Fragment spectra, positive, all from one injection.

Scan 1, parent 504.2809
{203.1795  100 [C15H23+], 147.1169  20 [C11H15+], 127.0392  18 [C6H7O3+], 145.0496  18 [C6H9O4+], 221.1896  16 [C15H25O+], 85.0289  16 [C4H5O2+], 105.0186  15 [C3H5O4+], 231.0494  9 [C9H11O7+], 95.0861  9 [C7H11+], 159.0285  8 [C6H7O5+]}
Call: Likely formula C24H38O10 ([M+NH4]+, ion C24H42NO10+). It comes off at 5.9 min.

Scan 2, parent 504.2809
{203.1795  100 [C15H23+], 127.0393  27 [C6H7O3+], 147.1170  26 [C11H15+], 221.1904  18 [C15H25O+], 145.0500  15 [C6H9O4+], 85.0289  14 [C4H5O2+], 105.0183  13 [C3H5O4+], 231.0507  9 [C9H11O7+], 336.3473  9, 95.0863  8 [C7H11+]}
Call: Likely formula C24H38O10 ([M+NH4]+, ion C24H42NO10+). It comes off at 5.9 min.

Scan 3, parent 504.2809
{203.1797  100 [C15H23+], 147.1174  26 [C11H15+], 221.1907  20 [C15H25O+], 95.0862  13 [C7H11+], 145.0503  11 [C6H9O4+], 127.0392  11 [C6H7O3+], 119.0859  9 [C9H11+], 109.1015  7 [C8H13+], 85.0293  7 [C4H5O2+], 97.0293  7 [C5H5O2+]}
Call: Likely formula C24H38O10 ([M+NH4]+, ion C24H42NO10+). It comes off at 5.9 min.

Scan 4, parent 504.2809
{203.1796  100 [C15H23+], 221.1901  41 [C15H25O+], 147.1172  20 [C11H15+], 127.0390  19 [C6H7O3+], 85.0291  15 [C4H5O2+], 105.0186  14 [C3H5O4+], 133.1017  13 [C10H13+], 145.0494  12 [C6H9O4+], 109.1014  11 [C8H13+], 161.1328  9 [C12H17+]}
Call: Likely formula C24H38O10 ([M+NH4]+, ion C24H42NO10+). It comes off at 6.0 min.

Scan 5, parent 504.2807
{203.1796  100 [C15H23+], 147.1169  26 [C11H15+], 221.1903  22 [C15H25O+], 127.0392  10 [C6H7O3+], 105.0185  9 [C3H5O4+], 85.0289  7 [C4H5O2+], 119.0858  6 [C9H11+], 201.1639  5 [C15H21+], 336.2985  5, 145.0497  5 [C6H9O4+]}
Call: Likely formula C24H38O10 ([M+NH4]+, ion C24H42NO10+). It comes off at 6.0 min.

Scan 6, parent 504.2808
{203.1795  100 [C15H23+], 147.1169  25 [C11H15+], 221.1900  23 [C15H25O+], 127.0391  9 [C6H7O3+], 85.0289  7 [C4H5O2+], 119.0859  7 [C9H11+], 105.0186  7 [C3H5O4+], 145.0495  6 [C6H9O4+], 451.2325  4 [C24H35O8+ (loss of 2 H2O + NH3)], 109.1012  4}
Call: Likely formula C24H38O10 ([M+NH4]+, ion C24H42NO10+). Likely class: Prenol lipids. It comes off at 6.0 min.

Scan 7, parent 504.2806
{203.1794  100 [C15H23+], 147.1173  22 [C11H15+], 221.1902  16 [C15H25O+], 336.2749  10 [C17H38NO5+], 127.0394  7 [C6H7O3+], 105.0185  7 [C3H5O4+], 109.1014  5 [C8H13+], 95.0862  5 [C7H11+], 336.2245  5, 145.0497  5 [C6H9O4+]}
Call: Likely formula C24H38O10 ([M+NH4]+, ion C24H42NO10+). Likely class: Prenol lipids. It comes off at 6.1 min.

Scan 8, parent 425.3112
{59.0499  100 [C3H7O+], 117.0912  43 [C6H13O2+], 57.0343  11 [C3H5O+], 175.1330  9 [C9H19O3+], 336.2431  6, 336.2793  6, 71.0932  3, 352.8603  3, 306.2669  3, 150.8359  3}
Call: PPG (7), CC(O)COC(C)COC(C)COC(C)COC(C)COC(C)COC(C)CO; C21H44O8, [M+H]+. No standard was run. It comes off at 6.1 min.
Chance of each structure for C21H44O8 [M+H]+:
- PPG (7), CC(O)COC(C)COC(C)COC(C)COC(C)COC(C)COC(C)CO 95%
- other 5%

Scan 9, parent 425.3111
{59.0499  100 [C3H7O+], 117.0912  45 [C6H13O2+], 175.1329  11 [C9H19O3+], 57.0344  9 [C3H5O+], 336.2547  4, 99.0811  3 [C6H11O+], 101.0964  2}
Call: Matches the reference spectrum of PPG (7). Formula C21H44O8, ion [M+H]+, structure CC(O)COC(C)COC(C)COC(C)COC(C)COC(C)COC(C)CO. It comes off at 6.1 min.

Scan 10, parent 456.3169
{131.0703  100 [C6H11O3+], 59.0499  44 [C3H7O+], 117.0912  12 [C6H13O2+], 103.0759  9 [C5H11O2+], 189.1122  7 [C9H17O4+], 336.2750  5 [C17H38NO5+], 336.2397  5 [C16H34NO6+], 115.0757  4, 175.1328  3, 336.3255  3}
Call: Likely formula C21H42O9 ([M+NH4]+, ion C21H46NO9+). It comes off at 6.2 min.
Chance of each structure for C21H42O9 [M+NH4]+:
- CC(O)COC(C)COC(C)COC(C)COC(C)COC(C)COC(C)C(=O)O (in silico) 15%
- CC(O)COC(C)COC(C)COC(C)COC(C)COC(C)COCCC(=O)O 5%
- other 80%

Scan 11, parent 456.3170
{131.0704  100 [C6H11O3+], 59.0499  44 [C3H7O+], 103.0756  11 [C5H11O2+], 117.0916  9 [C6H13O2+], 189.1125  5 [C9H17O4+], 175.1334  4, 115.0756  3, 57.0342  2}
Call: Likely formula C21H42O9 ([M+NH4]+, ion C21H46NO9+). It comes off at 6.2 min.
Chance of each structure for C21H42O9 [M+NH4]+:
- CC(O)COC(C)COC(C)COC(C)COC(C)COC(C)COC(C)C(=O)O (in silico) 15%
- CC(O)COC(C)COC(C)COC(C)COC(C)COC(C)COCCC(=O)O 5%
- other 80%

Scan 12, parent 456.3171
{131.0704  100 [C6H11O3+], 59.0499  40 [C3H7O+], 103.0757  11 [C5H11O2+], 117.0912  8 [C6H13O2+], 189.1126  6 [C9H17O4+], 175.1331  3, 439.2914  3, 247.1545  3, 115.0759  3}
Call: Likely formula C21H42O9 ([M+NH4]+, ion C21H46NO9+). It comes off at 6.2 min.
Chance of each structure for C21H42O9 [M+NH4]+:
- CC(O)COC(C)COC(C)COC(C)COC(C)COC(C)COC(C)C(=O)O (in silico) 15%
- CC(O)COC(C)COC(C)COC(C)COC(C)COC(C)COCCC(=O)O 5%
- other 80%

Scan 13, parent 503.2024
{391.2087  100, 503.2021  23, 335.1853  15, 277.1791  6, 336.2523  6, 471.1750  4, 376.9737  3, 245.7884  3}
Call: No annotation. It comes off at 6.2 min.

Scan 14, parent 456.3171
{131.0703  100 [C6H11O3+], 59.0499  40 [C3H7O+], 103.0758  12 [C5H11O2+], 117.0913  9 [C6H13O2+], 189.1114  6 [C9H17O4+], 175.1330  3, 439.2909  3}
Call: Likely formula C21H42O9 ([M+NH4]+, ion C21H46NO9+). It comes off at 6.2 min.
Chance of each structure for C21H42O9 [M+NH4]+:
- CC(O)COC(C)COC(C)COC(C)COC(C)COC(C)COC(C)C(=O)O (in silico) 15%
- CC(O)COC(C)COC(C)COC(C)COC(C)COC(C)COCCC(=O)O 5%
- other 80%

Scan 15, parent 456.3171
{131.0704  100 [C6H11O3+], 59.0499  40 [C3H7O+], 103.0757  10 [C5H11O2+], 117.0911  7 [C6H13O2+], 189.1123  6 [C9H17O4+], 175.1329  3, 115.0756  3}
Call: Likely formula C21H42O9 ([M+NH4]+, ion C21H46NO9+). Likely class: Organooxygen compounds. It comes off at 6.3 min.
Chance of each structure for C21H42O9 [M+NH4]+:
- CC(O)COC(C)COC(C)COC(C)COC(C)COC(C)COC(C)C(=O)O (in silico) 15%
- CC(O)COC(C)COC(C)COC(C)COC(C)COC(C)COCCC(=O)O 5%
- other 80%

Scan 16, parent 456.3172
{131.0703  100 [C6H11O3+], 59.0499  40 [C3H7O+], 103.0758  13 [C5H11O2+], 117.0913  8 [C6H13O2+], 189.1123  6 [C9H17O4+], 115.0757  3, 175.1329  3, 247.1530  2}
Call: Likely formula C21H42O9 ([M+NH4]+, ion C21H46NO9+). Likely class: Organooxygen compounds. It comes off at 6.3 min.
Chance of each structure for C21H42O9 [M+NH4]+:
- CC(O)COC(C)COC(C)COC(C)COC(C)COC(C)COC(C)C(=O)O (in silico) 15%
- CC(O)COC(C)COC(C)COC(C)COC(C)COC(C)COCCC(=O)O 5%
- other 80%

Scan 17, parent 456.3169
{131.0704  100 [C6H11O3+], 59.0499  43 [C3H7O+], 103.0758  13 [C5H11O2+], 117.0916  7 [C6H13O2+], 189.1131  6 [C9H17O4+], 336.2345  3, 439.2919  3, 336.1978  2}
Call: Likely formula C21H42O9 ([M+NH4]+, ion C21H46NO9+). It comes off at 6.3 min.
Chance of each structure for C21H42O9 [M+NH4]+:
- CC(O)COC(C)COC(C)COC(C)COC(C)COC(C)COC(C)C(=O)O (in silico) 15%
- CC(O)COC(C)COC(C)COC(C)COC(C)COC(C)COCCC(=O)O 5%
- other 80%

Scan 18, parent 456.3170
{131.0704  100 [C6H11O3+], 59.0499  44 [C3H7O+], 103.0758  15 [C5H11O2+], 117.0912  7 [C6H13O2+], 115.0755  6 [C6H11O2+], 189.1122  5 [C9H17O4+], 175.1331  4, 336.2148  3, 336.2493  2, 388.0456  2}
Call: Likely formula C21H42O9 ([M+NH4]+, ion C21H46NO9+). It comes off at 6.3 min.
Chance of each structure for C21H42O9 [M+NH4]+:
- CC(O)COC(C)COC(C)COC(C)COC(C)COC(C)COC(C)C(=O)O (in silico) 15%
- CC(O)COC(C)COC(C)COC(C)COC(C)COC(C)COCCC(=O)O 5%
- other 80%

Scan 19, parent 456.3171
{131.0704  100 [C6H11O3+], 59.0499  40 [C3H7O+], 103.0757  13 [C5H11O2+], 117.0913  9 [C6H13O2+], 115.0758  6 [C6H11O2+], 189.1122  5 [C9H17O4+], 175.1328  4 [C9H19O3+], 251.1891  3, 243.7893  3, 439.2927  2}
Call: Likely formula C21H42O9 ([M+NH4]+, ion C21H46NO9+). It comes off at 6.3 min.
Chance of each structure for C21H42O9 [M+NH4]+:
- CC(O)COC(C)COC(C)COC(C)COC(C)COC(C)COC(C)C(=O)O (in silico) 15%
- CC(O)COC(C)COC(C)COC(C)COC(C)COC(C)COCCC(=O)O 5%
- other 80%

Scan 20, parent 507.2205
{507.2204  100 [C24H36NaO10+ precursor], 463.2299  30 [C23H36NaO8+ (loss of CO2)], 289.0533  30 [C9H14NaO9+], 336.2229  6, 245.0633  6 [C8H14NaO7+], 421.2214  5, 377.2827  3, 147.0636  2}
Call: Likely formula C24H36O10 ([M+Na]+, ion C24H36NaO10+). It comes off at 6.4 min.

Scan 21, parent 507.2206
{507.2201  100 [C24H36NaO10+ precursor], 289.0528  28 [C9H14NaO9+], 463.2296  26 [C23H36NaO8+ (loss of CO2)], 245.0627  5 [C8H14NaO7+], 421.2169  5, 259.1666  2 [C15H24NaO2+], 500.5773  2, 287.0366  2 [C9H12NaO9+], 434.4926  1, 368.0817  1}
Call: Likely formula C24H36O10 ([M+Na]+, ion C24H36NaO10+). It comes off at 6.4 min.

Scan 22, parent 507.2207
{507.2200  100 [C24H36NaO10+ precursor], 463.2300  34 [C23H36NaO8+ (loss of CO2)], 289.0531  24 [C9H14NaO9+], 421.2185  6 [C21H34NaO7+ (loss of C3H2O3)], 245.0634  4 [C8H14NaO7+], 250.9145  2, 61.0458  1}
Call: Likely formula C24H36O10 ([M+Na]+, ion C24H36NaO10+). It comes off at 6.4 min.

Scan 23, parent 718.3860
{247.1175  100 [C11H19O6+], 85.0654  33 [C5H9O+], 127.0391  16 [C6H7O3+], 145.0495  13 [C6H9O4+], 57.0707  11 [C4H9+], 91.0395  8 [C3H7O3+], 229.1072  7 [C11H17O5+], 85.0289  7 [C4H5O2+], 163.0603  7 [C6H11O5+], 169.0860  5 [C9H13O3+]}
Call: Likely formula C31H56O17 ([M+NH4]+, ion C31H60NO17+). It comes off at 6.4 min.
Chance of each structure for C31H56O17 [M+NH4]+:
- CCCCCCCCOC1OC(COC2OC(CO)C(O)C(O)C2O)C(O)C(OC2OC(COCCCC3CO3)C(O)C(O)C2O)C1O 10%
- other 90%

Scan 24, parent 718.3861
{247.1174  100 [C11H19O6+], 85.0654  29 [C5H9O+], 127.0391  12 [C6H7O3+], 145.0495  10 [C6H9O4+], 229.1070  7 [C11H17O5+], 57.0707  6 [C4H9+], 85.0289  6 [C4H5O2+], 163.0603  6 [C6H11O5+], 91.0396  5 [C3H7O3+], 169.0858  5 [C9H13O3+]}
Call: Likely formula C31H56O17 ([M+NH4]+, ion C31H60NO17+). It comes off at 6.4 min.
Chance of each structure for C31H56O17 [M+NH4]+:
- CCCCCCCCOC1OC(COC2OC(CO)C(O)C(O)C2O)C(O)C(OC2OC(COCCCC3CO3)C(O)C(O)C2O)C1O 10%
- other 90%

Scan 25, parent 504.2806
{203.1796  100 [C15H23+], 127.0391  44 [C6H7O3+], 145.0497  27 [C6H9O4+], 147.1167  25 [C11H15+], 85.0288  18 [C4H5O2+], 105.0186  16 [C3H5O4+], 159.0284  14 [C6H7O5+], 97.0289  14 [C5H5O2+], 221.1896  14 [C15H25O+], 336.2158  13 [C19H30NO4+]}
Call: Likely formula C24H38O10 ([M+NH4]+, ion C24H42NO10+). It comes off at 6.5 min.

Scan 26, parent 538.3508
{184.0734  100 [C5H15NO4P+], 104.1073  86 [C5H14NO+], 538.3509  45 [C26H53NO8P+ precursor], 520.3378  12 [C26H51NO7P+ (loss of H2O)], 86.0970  6 [C5H12N+], 258.1095  3, 60.0816  2, 124.9997  2}
Call: Lipid LPC 18:1;O (C26H52NO8P, [M+H]+); chains and positions are not fixed. It comes off at 6.9 min.

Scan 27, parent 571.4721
{571.4716  100 [C37H63O4+ precursor], 83.0861  34 [C6H11+], 69.0707  33 [C5H9+], 97.1018  31 [C7H13+], 121.1013  23 [C9H13+], 93.0704  22 [C7H9+], 95.0860  22 [C7H11+], 81.0704  20 [C6H9+], 67.0550  18 [C5H7+], 55.0550  17 [C4H7+]}
Call: Ion formula C37H63O4+; adduct and structure open. It comes off at 6.9 min.

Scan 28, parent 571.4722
{571.4719  100 [C37H63O4+ precursor], 97.1017  50 [C7H13+], 69.0706  47 [C5H9+], 83.0861  41 [C6H11+], 95.0861  28 [C7H11+], 81.0707  24 [C6H9+], 93.0704  22 [C7H9+], 111.1173  20 [C8H15+], 121.1015  20 [C9H13+], 67.0550  19 [C5H7+]}
Call: Ion formula C37H63O4+; adduct and structure open. It comes off at 6.9 min.

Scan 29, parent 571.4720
{571.4724  100 [C37H63O4+ precursor], 97.1016  42 [C7H13+], 83.0861  38 [C6H11+], 69.0706  33 [C5H9+], 81.0705  31 [C6H9+], 95.0859  25 [C7H11+], 121.1013  24 [C9H13+], 57.0707  20 [C4H9+], 93.0704  19 [C7H9+], 111.1173  17 [C8H15+]}
Call: Ion formula C37H63O4+; adduct and structure open. Likely class: Glycerolipids. It comes off at 7.0 min.

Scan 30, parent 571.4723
{571.4730  100 [C37H63O4+ precursor], 83.0862  36 [C6H11+], 97.1017  34 [C7H13+], 69.0706  32 [C5H9+], 95.0860  26 [C7H11+], 121.1016  25 [C9H13+], 93.0702  24 [C7H9+], 67.0550  23 [C5H7+], 81.0706  21 [C6H9+], 107.0858  21 [C8H11+]}
Call: Ion formula C37H63O4+; adduct and structure open. Likely class: Glycerolipids. It comes off at 7.0 min.

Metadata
Source: Ficus mexicana
Acquired on: Orbitrap Fusion
Sample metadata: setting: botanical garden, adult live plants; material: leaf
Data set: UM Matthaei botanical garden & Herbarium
